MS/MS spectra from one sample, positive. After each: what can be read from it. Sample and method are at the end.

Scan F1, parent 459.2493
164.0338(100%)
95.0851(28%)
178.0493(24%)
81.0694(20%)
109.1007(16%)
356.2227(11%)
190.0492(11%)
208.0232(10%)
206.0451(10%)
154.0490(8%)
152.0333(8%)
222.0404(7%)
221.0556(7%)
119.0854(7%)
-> C25H35N2O6+; most likely C25H34N2O6 as [M+H]+. No structure assigned. (p = 0.96). Retention time: 15.7 min.
Peaks: 221.0556 C10H9N2O4+; 208.0232 C9H6NO5+; 190.0492 C10H8NO3+; 178.0493 C9H8NO3+; 164.0338 C8H6NO3+; 154.0490 C7H8NO3+; 152.0333 C7H6NO3+; 119.0854 C9H11+; 109.1007 C8H13+; 95.0851 C7H11+; 81.0694 C6H9+

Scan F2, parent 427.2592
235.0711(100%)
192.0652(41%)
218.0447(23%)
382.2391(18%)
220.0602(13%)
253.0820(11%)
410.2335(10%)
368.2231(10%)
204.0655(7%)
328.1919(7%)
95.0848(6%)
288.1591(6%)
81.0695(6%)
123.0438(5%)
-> Best formula C25H34N2O4 as [M+H]+; not identified further. Retention time: 16.0 min.
Peaks: 288.1591 C17H22NO3+; 235.0711 C11H11N2O4+; 220.0602 C11H10NO4+; 218.0447 C11H8NO4+; 204.0655 C11H10NO3+; 192.0652 C10H10NO3+; 123.0438 C7H7O2+; 95.0848 C7H11+; 81.0695 C6H9+

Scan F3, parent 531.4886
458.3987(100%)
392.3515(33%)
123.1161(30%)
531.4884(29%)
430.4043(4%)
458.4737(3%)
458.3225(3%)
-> Level 4: C34H62N2O2 | [M+H]+. Retention time: 16.7 min.
Peaks: 531.4884 C34H63N2O2+ precursor; 458.3987 C30H52NO2+ (C4H11N lost); 392.3515 C25H46NO2+; 123.1161 C9H15+

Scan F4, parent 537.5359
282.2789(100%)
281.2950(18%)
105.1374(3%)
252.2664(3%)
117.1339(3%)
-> The ion is C34H69N2O2+. Class: Fatty Acyls. (p = 0.98). Retention time: 17.0 min.
Peaks: 282.2789 C18H36NO+; 281.2950 C18H37N2+

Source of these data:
Source: Sorghum bicolor
Acquired on: Orbitrap Fusion
Preparation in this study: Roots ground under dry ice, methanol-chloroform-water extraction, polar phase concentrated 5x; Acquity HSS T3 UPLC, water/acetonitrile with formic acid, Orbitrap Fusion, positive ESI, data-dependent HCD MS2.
Study design: Sorghum root metabolomics in response to colonization by arbuscular mycorrhizal fungi. Two sorghum accessions were inoculated with different mycorrhizal species or a mixture, and compared with non-inoculated roots.
Material: root
Strain: accession PI29
Method: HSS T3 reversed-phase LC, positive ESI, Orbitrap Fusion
Project: Sorghum Root Metabolomics
